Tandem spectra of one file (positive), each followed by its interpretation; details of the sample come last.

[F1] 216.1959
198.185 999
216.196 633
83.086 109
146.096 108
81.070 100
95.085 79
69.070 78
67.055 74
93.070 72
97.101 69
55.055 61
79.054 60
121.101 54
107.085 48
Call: Likely formula C12H25NO2 ([M+H]+, ion C12H26NO2+). Confidence 0.91. RT 3.5 min.
Annotated peaks: 55.055 C4H7+ | 67.055 C5H7+ | 69.070 C5H9+ | 79.054 C6H7+ | 81.070 C6H9+ | 83.086 C6H11+ | 93.070 C7H9+ | 95.085 C7H11+ | 97.101 C7H13+ | 107.085 C8H11+ | 198.185 C12H24NO+ (H2O lost) | 216.196 C12H26NO2+ (precursor)
Candidates for C12H25NO2 [M+H]+, with the chance of each: 12-Aminododecanoic acid, NCCCCCCCCCCCC(=O)O: 0.32 | something else: 0.68

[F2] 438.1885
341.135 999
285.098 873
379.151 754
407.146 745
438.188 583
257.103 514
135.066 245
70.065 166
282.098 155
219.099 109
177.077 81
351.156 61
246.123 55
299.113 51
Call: Likely formula C21H23N7O4 ([M+H]+, ion C21H24N7O4+). Confidence 0.96. RT 3.5 min.
Annotated peaks: 70.065 C4H8N+ | 135.066 C6H7N4+ | 177.077 C8H9N4O+ | 219.099 C9H11N6O+ | 246.123 C13H16N3O2+ | 257.103 C13H13N4O2+ | 282.098 C14H12N5O2+ | 285.098 C14H13N4O3+ | 299.113 C15H15N4O3+ | 341.135 C16H17N6O3+ (C5H7NO lost) | 351.156 C18H19N6O2+ (C3H5NO2 lost) | 379.151 C19H19N6O3+ (C2H5NO lost) | 407.146 C20H19N6O4+ (CH5N lost) | 438.188 C21H24N7O4+ (precursor)

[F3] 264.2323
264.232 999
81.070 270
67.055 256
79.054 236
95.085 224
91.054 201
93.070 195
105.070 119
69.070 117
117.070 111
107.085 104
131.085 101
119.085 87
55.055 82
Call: The ion is C17H30NO+. Confidence 0.99. RT 3.5 min.
Annotated peaks: 55.055 C4H7+ | 67.055 C5H7+ | 69.070 C5H9+ | 79.054 C6H7+ | 81.070 C6H9+ | 91.054 C7H7+ | 93.070 C7H9+ | 95.085 C7H11+ | 105.070 C8H9+ | 107.085 C8H11+ | 117.070 C9H9+ | 119.085 C9H11+ | 131.085 C10H11+ | 264.232 C17H30NO+ (precursor)

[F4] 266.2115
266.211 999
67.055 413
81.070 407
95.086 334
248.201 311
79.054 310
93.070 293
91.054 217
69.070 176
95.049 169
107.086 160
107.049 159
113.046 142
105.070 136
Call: The ion is C16H28NO2+. Confidence 1.00. RT 3.5 min.
Annotated peaks: 67.055 C5H7+ | 69.070 C5H9+ | 79.054 C6H7+ | 81.070 C6H9+ | 91.054 C7H7+ | 93.070 C7H9+ | 95.049 C6H7O+ | 95.086 C7H11+ | 105.070 C8H9+ | 107.049 C7H7O+ | 107.086 C8H11+ | 248.201 C16H26NO+ (H2O lost) | 266.211 C16H28NO2+ (precursor)

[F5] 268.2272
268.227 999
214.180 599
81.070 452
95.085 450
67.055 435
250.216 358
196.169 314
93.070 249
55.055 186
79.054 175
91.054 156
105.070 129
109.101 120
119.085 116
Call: The ion is C16H30NO2+. Confidence 0.99. RT 3.5 min.
Annotated peaks: 55.055 C4H7+ | 67.055 C5H7+ | 79.054 C6H7+ | 81.070 C6H9+ | 91.054 C7H7+ | 93.070 C7H9+ | 95.085 C7H11+ | 105.070 C8H9+ | 109.101 C8H13+ | 119.085 C9H11+ | 196.169 C12H22NO+ (C4H8O lost) | 214.180 C12H24NO2+ (C4H6 lost) | 250.216 C16H28NO+ (H2O lost) | 268.227 C16H30NO2+ (precursor)

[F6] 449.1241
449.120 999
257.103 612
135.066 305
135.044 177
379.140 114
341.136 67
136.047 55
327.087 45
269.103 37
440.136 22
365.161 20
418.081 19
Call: Not annotated. RT 3.5 min.

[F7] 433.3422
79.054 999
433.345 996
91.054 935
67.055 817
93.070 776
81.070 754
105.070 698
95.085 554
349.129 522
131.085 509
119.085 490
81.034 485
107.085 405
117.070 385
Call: The ion is C26H45N2O3+. Confidence 0.99. RT 3.5 min.
Annotated peaks: 67.055 C5H7+ | 79.054 C6H7+ | 81.034 C5H5O+ | 81.070 C6H9+ | 91.054 C7H7+ | 93.070 C7H9+ | 95.085 C7H11+ | 105.070 C8H9+ | 107.085 C8H11+ | 117.070 C9H9+ | 119.085 C9H11+ | 131.085 C10H11+ | 433.345 C26H45N2O3+ (precursor)

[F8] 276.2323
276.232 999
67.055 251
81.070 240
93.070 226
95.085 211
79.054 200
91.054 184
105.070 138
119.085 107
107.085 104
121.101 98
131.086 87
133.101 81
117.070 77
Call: The ion is C18H30NO+. Confidence 0.97. RT 3.5 min.
Annotated peaks: 67.055 C5H7+ | 79.054 C6H7+ | 81.070 C6H9+ | 91.054 C7H7+ | 93.070 C7H9+ | 95.085 C7H11+ | 105.070 C8H9+ | 107.085 C8H11+ | 117.070 C9H9+ | 119.085 C9H11+ | 131.086 C10H11+ | 133.101 C10H13+ | 276.232 C18H30NO+ (precursor)

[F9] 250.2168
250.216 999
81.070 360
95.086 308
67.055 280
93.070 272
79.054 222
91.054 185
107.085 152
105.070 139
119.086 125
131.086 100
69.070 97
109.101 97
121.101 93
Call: The ion is C16H28NO+. Confidence 0.97. RT 3.6 min.
Annotated peaks: 67.055 C5H7+ | 69.070 C5H9+ | 79.054 C6H7+ | 81.070 C6H9+ | 91.054 C7H7+ | 93.070 C7H9+ | 95.086 C7H11+ | 105.070 C8H9+ | 107.085 C8H11+ | 109.101 C8H13+ | 119.086 C9H11+ | 131.086 C10H11+ | 250.216 C16H28NO+ (precursor)

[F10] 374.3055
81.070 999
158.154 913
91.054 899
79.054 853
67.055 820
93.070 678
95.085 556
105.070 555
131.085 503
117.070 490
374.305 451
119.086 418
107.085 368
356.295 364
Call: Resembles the [M+H]+ spectrum of Amafolone (CC12CCC3C(CCC4CC(N)C(O)CC43C)C1CCC2=O, m/z 306.2428); the precursor differs by +C5H8. (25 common, 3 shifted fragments) That gives C24H39NO2 ([M+H]+). The formula is firmer than the structure. RT 3.6 min.
Annotated peaks: 67.055 C5H7+ | 79.054 C6H7+ | 81.070 C6H9+ | 91.054 C7H7+ | 93.070 C7H9+ | 95.085 C7H11+ | 105.070 C8H9+ | 107.085 C8H11+ | 117.070 C9H9+ | 119.086 C9H11+ | 131.085 C10H11+ | 356.295 C24H38NO+ (H2O lost) | 374.305 C24H40NO2+ (precursor)

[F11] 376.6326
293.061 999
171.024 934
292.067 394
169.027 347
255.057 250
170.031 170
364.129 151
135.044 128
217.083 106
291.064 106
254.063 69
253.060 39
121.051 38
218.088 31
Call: Not annotated. RT 3.6 min.

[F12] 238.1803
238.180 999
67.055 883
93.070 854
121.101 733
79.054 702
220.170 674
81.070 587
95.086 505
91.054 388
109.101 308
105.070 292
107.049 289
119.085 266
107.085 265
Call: The ion is C14H24NO2+. Confidence 0.98. RT 3.6 min.
Annotated peaks: 67.055 C5H7+ | 79.054 C6H7+ | 81.070 C6H9+ | 91.054 C7H7+ | 93.070 C7H9+ | 95.086 C7H11+ | 105.070 C8H9+ | 107.049 C7H7O+ | 107.085 C8H11+ | 109.101 C8H13+ | 119.085 C9H11+ | 220.170 C14H22NO+ (H2O lost) | 238.180 C14H24NO2+ (precursor)

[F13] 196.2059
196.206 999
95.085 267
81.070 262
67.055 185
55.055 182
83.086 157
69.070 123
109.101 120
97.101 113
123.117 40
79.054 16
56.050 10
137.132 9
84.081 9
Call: The ion is C13H26N+. Confidence 1.00. RT 3.6 min.
Annotated peaks: 55.055 C4H7+ | 67.055 C5H7+ | 69.070 C5H9+ | 79.054 C6H7+ | 81.070 C6H9+ | 83.086 C6H11+ | 95.085 C7H11+ | 97.101 C7H13+ (C6H13N lost) | 109.101 C8H13+ (C5H13N lost) | 123.117 C9H15+ (C4H11N lost) | 196.206 C13H26N+ (precursor)

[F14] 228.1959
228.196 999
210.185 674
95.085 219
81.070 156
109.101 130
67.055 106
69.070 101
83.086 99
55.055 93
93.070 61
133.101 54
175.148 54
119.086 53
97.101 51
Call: Likely formula C13H25NO2 ([M+H]+, ion C13H26NO2+). Confidence 0.87. RT 3.6 min.
Annotated peaks: 55.055 C4H7+ | 67.055 C5H7+ | 69.070 C5H9+ | 81.070 C6H9+ | 83.086 C6H11+ | 93.070 C7H9+ | 95.085 C7H11+ | 97.101 C7H13+ | 109.101 C8H13+ | 119.086 C9H11+ | 133.101 C10H13+ (C3H13NO2 lost) | 175.148 C13H19+ (2 H2O + NH3 lost) | 210.185 C13H24NO+ (H2O lost) | 228.196 C13H26NO2+ (precursor)
Candidates for C13H25NO2 [M+H]+, with the chance of each: 13-aminotridec-8-enoic acid, NCCCCC=CCCCCCCC(=O)O: 0.41 | something else: 0.59

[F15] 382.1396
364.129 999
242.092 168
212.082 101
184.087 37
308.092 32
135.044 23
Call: Likely formula C20H19N3O5 ([M+H]+, ion C20H20N3O5+). Likely class: Benzodioxoles. Confidence 0.97. RT 3.6 min.
Annotated peaks: 212.082 C12H10N3O+ | 242.092 C13H12N3O2+ | 364.129 C20H18N3O4+ (H2O lost)

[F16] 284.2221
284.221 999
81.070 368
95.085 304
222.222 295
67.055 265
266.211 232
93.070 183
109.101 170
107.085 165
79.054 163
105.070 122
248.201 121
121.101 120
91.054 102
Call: The ion is C16H30NO3+. Confidence 1.00. RT 3.6 min.
Annotated peaks: 67.055 C5H7+ | 79.054 C6H7+ | 81.070 C6H9+ | 91.054 C7H7+ | 93.070 C7H9+ | 95.085 C7H11+ | 105.070 C8H9+ | 107.085 C8H11+ | 109.101 C8H13+ | 222.222 C15H28N+ (CH2O3 lost) | 248.201 C16H26NO+ (2 H2O lost) | 266.211 C16H28NO2+ (H2O lost) | 284.221 C16H30NO3+ (precursor)

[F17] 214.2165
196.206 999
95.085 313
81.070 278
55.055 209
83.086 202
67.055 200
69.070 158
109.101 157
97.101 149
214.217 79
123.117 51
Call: Likely formula C13H27NO ([M+H]+, ion C13H28NO+). Confidence 0.99. RT 3.6 min.
Annotated peaks: 55.055 C4H7+ | 67.055 C5H7+ | 69.070 C5H9+ | 81.070 C6H9+ | 83.086 C6H11+ | 95.085 C7H11+ | 97.101 C7H13+ | 109.101 C8H13+ | 196.206 C13H26N+ (H2O lost) | 214.217 C13H28NO+ (precursor)

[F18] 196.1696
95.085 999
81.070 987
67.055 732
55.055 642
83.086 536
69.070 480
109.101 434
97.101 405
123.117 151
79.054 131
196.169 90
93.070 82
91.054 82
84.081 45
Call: The ion is C12H22NO+. Confidence 1.00. RT 3.6 min.
Annotated peaks: 55.055 C4H7+ | 67.055 C5H7+ | 69.070 C5H9+ | 79.054 C6H7+ | 81.070 C6H9+ | 83.086 C6H11+ | 84.081 C5H10N+ | 91.054 C7H7+ | 93.070 C7H9+ | 95.085 C7H11+ | 97.101 C7H13+ (C5H9NO lost) | 109.101 C8H13+ (C4H9NO lost) | 123.117 C9H15+ (C3H7NO lost) | 196.169 C12H22NO+ (precursor)

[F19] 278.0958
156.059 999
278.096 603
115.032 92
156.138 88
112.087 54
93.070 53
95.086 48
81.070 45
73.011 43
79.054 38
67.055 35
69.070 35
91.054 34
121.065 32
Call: Likely formula C13H15N3O2S ([M+H]+, ion C13H16N3O2S+). Confidence 0.92. RT 3.7 min.
Annotated peaks: 73.011 C3H5S+ | 81.070 C6H9+ | 93.070 C7H9+ | 95.086 C7H11+ | 112.087 C5H10N3+ | 115.032 C4H7N2S+ | 156.059 C6H10N3S+ | 278.096 C13H16N3O2S+ (precursor)

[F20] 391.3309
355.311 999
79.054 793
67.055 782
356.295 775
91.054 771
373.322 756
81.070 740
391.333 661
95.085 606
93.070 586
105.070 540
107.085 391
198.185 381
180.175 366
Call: Formula only (level 4): C24H42N2O2, [M+H]+. RT 3.7 min.
Annotated peaks: 67.055 C5H7+ | 79.054 C6H7+ | 81.070 C6H9+ | 91.054 C7H7+ | 93.070 C7H9+ | 95.085 C7H11+ | 105.070 C8H9+ | 107.085 C8H11+ | 180.175 C12H22N+ | 198.185 C12H24NO+ | 355.311 C24H39N2+ (2 H2O lost) | 356.295 C24H38NO+ (H2O + NH3 lost) | 373.322 C24H41N2O+ (H2O lost) | 391.333 C24H43N2O2+ (precursor)

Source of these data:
Source given for the study: environmental samples
Instrument: Q Exactive
Method: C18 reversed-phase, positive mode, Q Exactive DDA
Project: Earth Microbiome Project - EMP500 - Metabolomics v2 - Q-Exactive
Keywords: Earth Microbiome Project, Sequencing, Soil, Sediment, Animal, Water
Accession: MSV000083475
